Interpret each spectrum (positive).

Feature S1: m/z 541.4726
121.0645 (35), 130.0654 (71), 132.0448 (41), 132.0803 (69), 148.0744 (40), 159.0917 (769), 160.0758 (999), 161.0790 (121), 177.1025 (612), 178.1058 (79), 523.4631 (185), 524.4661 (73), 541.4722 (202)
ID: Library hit: CCCCCCCCCCCCCCCCCCCCCCCCC(=O)NCCc1c[nH]c2ccc(O)cc12; C35H60N2O2; [M+H]+. Chain isomers are possible. Eluted at 11.4 min.
Assigned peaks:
  121.0645 C8H9O+
  130.0654 C9H8N+
  132.0448 C8H6NO+
  132.0803 C9H10N+
  159.0917 C10H11N2+
  160.0758 C10H10NO+
  177.1025 C10H13N2O+
  523.4631 C35H59N2O+
  541.4722 C35H61N2O2+ precursor

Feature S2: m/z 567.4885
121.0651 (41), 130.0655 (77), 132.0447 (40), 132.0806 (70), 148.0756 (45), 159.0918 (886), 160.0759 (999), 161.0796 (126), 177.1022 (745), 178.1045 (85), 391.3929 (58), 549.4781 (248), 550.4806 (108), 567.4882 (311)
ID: Level 3: related to FA 26:1 amide of serotonin, with +CH2 (+14.0157 Da). 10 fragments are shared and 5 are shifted. So [M+H]+ of C37H62N2O2. Probably one more CH2 (methylated form or homolog); the site is not known. Eluted at 11.4 min.
Assigned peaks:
  130.0655 C9H8N+
  132.0447 C8H6NO+
  132.0806 C9H10N+
  148.0756 C9H10NO+
  159.0918 C10H11N2+
  160.0759 C10H10NO+
  177.1022 C10H13N2O+
  391.3929 C27H51O+
  549.4781 C37H61N2O+
  567.4882 C37H63N2O2+ precursor

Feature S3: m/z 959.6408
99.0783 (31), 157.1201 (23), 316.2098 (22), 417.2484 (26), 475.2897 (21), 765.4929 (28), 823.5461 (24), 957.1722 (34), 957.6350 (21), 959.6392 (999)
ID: No annotation. Eluted at 11.5 min.

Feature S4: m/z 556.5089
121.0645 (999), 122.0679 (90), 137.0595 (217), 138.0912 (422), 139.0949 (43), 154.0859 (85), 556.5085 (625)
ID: The ion is C37H66NO2+. Likely class: Phenols. Eluted at 11.6 min.
Assigned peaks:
  121.0645 C8H9O+
  137.0595 C8H9O2+
  138.0912 C8H12NO+
  154.0859 C8H12NO2+
  556.5085 C37H66NO2+ precursor

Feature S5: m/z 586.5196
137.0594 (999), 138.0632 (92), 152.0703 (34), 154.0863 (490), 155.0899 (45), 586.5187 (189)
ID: [M+H]+ of FA 30:1 amide of dopamine, C38H67NO3; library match, given at the level the spectrum supports. The chain is known only by its carbons and double bonds. Belongs to N-acyl amide. Eluted at 11.7 min.
Assigned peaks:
  137.0594 C8H9O2+
  152.0703 C8H10NO2+
  154.0863 C8H12NO2+
  586.5187 C38H68NO3+ precursor

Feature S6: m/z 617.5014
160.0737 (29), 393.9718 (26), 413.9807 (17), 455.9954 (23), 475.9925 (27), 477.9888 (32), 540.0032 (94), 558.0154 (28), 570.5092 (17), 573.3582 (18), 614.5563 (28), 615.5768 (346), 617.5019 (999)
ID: No annotation. Eluted at 11.8 min.

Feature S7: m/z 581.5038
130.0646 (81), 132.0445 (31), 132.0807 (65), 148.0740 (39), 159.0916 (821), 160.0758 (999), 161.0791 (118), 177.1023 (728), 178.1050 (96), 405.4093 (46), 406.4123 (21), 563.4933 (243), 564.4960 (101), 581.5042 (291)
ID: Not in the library, but it fragments like FA 26:1 amide of serotonin offset by +28.0313 = +C2H4. 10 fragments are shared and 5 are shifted. Ion C38H65N2O2+, neutral C38H64N2O2. Probably C2H4 more (chain two carbons longer, or two methyls); the site is not known. Eluted at 11.8 min.
Assigned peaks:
  130.0646 C9H8N+
  132.0445 C8H6NO+
  132.0807 C9H10N+
  159.0916 C10H11N2+
  160.0758 C10H10NO+
  177.1023 C10H13N2O+
  405.4093 C28H53O+
  563.4933 C38H63N2O+
  581.5042 C38H65N2O2+ precursor

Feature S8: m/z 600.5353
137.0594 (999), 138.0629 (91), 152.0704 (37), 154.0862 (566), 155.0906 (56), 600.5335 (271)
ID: The ion is C39H70NO3+. Likely class: Phenols. Eluted at 11.9 min.
Assigned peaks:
  137.0594 C8H9O2+
  154.0862 C8H12NO2+
  600.5335 C39H70NO3+ precursor

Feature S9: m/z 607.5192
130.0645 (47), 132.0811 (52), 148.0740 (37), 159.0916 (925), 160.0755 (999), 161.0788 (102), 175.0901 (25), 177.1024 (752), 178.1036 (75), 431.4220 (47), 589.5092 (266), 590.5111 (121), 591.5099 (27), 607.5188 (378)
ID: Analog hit: FA 26:1 amide of serotonin | [M+H]+ | delta +54.0470 | +C4H6. 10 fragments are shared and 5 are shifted. Likely C40H66N2O2, observed as [M+H]+. Eluted at 11.9 min.
Assigned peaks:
  130.0645 C9H8N+
  132.0811 C9H10N+
  159.0916 C10H11N2+
  160.0755 C10H10NO+
  177.1024 C10H13N2O+
  589.5092 C40H65N2O+
  607.5188 C40H67N2O2+ precursor

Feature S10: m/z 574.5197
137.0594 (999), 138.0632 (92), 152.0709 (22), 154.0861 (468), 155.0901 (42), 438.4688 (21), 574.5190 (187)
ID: C37H67NO3, [M+H]+, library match (level 2). SMILES CCCCCCCCCCCCCCCCCCCCCCCCCCCCC(=O)NCCc1ccc(O)c(O)c1 Chain isomers are possible. Eluted at 11.9 min.
Assigned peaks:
  137.0594 C8H9O2+
  152.0709 C8H10NO2+
  154.0861 C8H12NO2+
  574.5190 C37H68NO3+ precursor

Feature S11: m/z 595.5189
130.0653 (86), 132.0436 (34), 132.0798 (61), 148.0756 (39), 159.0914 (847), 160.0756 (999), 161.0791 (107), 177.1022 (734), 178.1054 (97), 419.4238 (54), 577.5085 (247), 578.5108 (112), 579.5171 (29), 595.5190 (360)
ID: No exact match. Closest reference: FA 26:1 amide of serotonin ([M+H]+ 553.4728), shifted by +42.0470 (+C3H6). (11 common, 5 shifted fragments) Formula C39H66N2O2, [M+H]+. Reads as C3H6 more (longer chain). Eluted at 12.1 min.
Assigned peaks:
  130.0653 C9H8N+
  132.0436 C8H6NO+
  132.0798 C9H10N+
  148.0756 C9H10NO+
  159.0914 C10H11N2+
  160.0756 C10H10NO+
  177.1022 C10H13N2O+
  419.4238 C29H55O+
  577.5085 C39H65N2O+
  595.5190 C39H67N2O2+ precursor

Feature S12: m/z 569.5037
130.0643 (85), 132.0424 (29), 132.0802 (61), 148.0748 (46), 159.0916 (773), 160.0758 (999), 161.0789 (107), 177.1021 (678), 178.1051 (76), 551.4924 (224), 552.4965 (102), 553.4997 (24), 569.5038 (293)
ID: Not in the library, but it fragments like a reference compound (CCCCCCCCCCCCCCCCCCCCCCCCC(=O)NCCc1c[nH]c2ccc(O)cc12) offset by +28.0313 = +C2H4. (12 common, 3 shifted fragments) That gives C37H64N2O2 ([M+H]+). Most simply C2H4 more (chain two carbons longer, or two methyls), position undetermined. Eluted at 12.1 min.
Assigned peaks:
  130.0643 C9H8N+
  132.0802 C9H10N+
  148.0748 C9H10NO+
  159.0916 C10H11N2+
  160.0758 C10H10NO+
  177.1021 C10H13N2O+
  551.4924 C37H63N2O+
  569.5038 C37H65N2O2+ precursor

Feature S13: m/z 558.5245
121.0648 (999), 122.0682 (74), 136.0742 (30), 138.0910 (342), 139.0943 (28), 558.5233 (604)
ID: The ion is C37H68NO2+. Likely class: Phenols. Eluted at 12.3 min.
Assigned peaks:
  121.0648 C8H9O+
  138.0910 C8H12NO+
  558.5233 C37H68NO2+ precursor

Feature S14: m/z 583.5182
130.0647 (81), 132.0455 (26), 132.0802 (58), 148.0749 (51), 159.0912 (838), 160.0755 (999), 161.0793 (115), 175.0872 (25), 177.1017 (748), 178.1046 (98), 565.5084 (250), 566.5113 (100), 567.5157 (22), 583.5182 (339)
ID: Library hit: CCCCCCCCCCCCCCCCCCCCCCCCCCCC(=O)NCCc1c[nH]c2ccc(O)cc12; C38H66N2O2; [M+H]+. Chain, branch and double-bond positions are not determined. Eluted at 12.5 min.
Assigned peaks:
  130.0647 C9H8N+
  132.0802 C9H10N+
  148.0749 C9H10NO+
  159.0912 C10H11N2+
  160.0755 C10H10NO+
  175.0872 C10H11N2O+
  177.1017 C10H13N2O+
  565.5084 C38H65N2O+
  583.5182 C38H67N2O2+ precursor

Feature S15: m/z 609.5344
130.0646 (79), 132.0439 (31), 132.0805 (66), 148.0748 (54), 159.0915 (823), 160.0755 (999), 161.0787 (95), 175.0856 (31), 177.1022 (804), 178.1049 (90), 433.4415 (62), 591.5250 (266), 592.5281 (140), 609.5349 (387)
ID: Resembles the [M+H]+ spectrum of FA 26:1 amide of serotonin (m/z 553.4728); the precursor differs by +C4H8. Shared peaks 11, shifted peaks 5. Formula C40H68N2O2, [M+H]+. Most simply C4H8 more (longer chain), position undetermined. Eluted at 12.6 min.
Assigned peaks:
  130.0646 C9H8N+
  132.0439 C8H6NO+
  132.0805 C9H10N+
  148.0748 C9H10NO+
  159.0915 C10H11N2+
  160.0755 C10H10NO+
  175.0856 C10H11N2O+
  177.1022 C10H13N2O+
  433.4415 C30H57O+
  591.5250 C40H67N2O+
  609.5349 C40H69N2O2+ precursor

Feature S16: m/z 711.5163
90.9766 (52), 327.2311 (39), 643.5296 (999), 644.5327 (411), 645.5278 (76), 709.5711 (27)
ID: Unknown. Eluted at 12.7 min.

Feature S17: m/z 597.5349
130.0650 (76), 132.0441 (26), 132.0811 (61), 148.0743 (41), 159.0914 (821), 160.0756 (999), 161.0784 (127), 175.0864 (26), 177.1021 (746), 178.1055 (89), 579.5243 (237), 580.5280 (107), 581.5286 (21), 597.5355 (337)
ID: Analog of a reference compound (CCCCCCCCCCCCCCCCCCCCCCCCCCCC(=O)NCCc1c[nH]c2ccc(O)cc12); mass difference +14.0157, +CH2. 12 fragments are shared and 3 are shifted. Likely C39H68N2O2, observed as [M+H]+. Likely change: one more CH2 (methylated form or homolog). Eluted at 13.0 min.
Assigned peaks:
  130.0650 C9H8N+
  132.0441 C8H6NO+
  132.0811 C9H10N+
  159.0914 C10H11N2+
  160.0756 C10H10NO+
  175.0864 C10H11N2O+
  177.1021 C10H13N2O+
  579.5243 C39H67N2O+
  597.5355 C39H69N2O2+ precursor

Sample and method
Source given for the study: food metagenome
Acquired on: maXis
Extract: ethanol-water (19:1)
Method: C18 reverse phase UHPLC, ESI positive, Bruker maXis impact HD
Setting: solid material, frozen
Food category: food_source_plant
Material: Amaranth_Flakes
Project: GFOP - Food - Beverage - Data set 1
Tags: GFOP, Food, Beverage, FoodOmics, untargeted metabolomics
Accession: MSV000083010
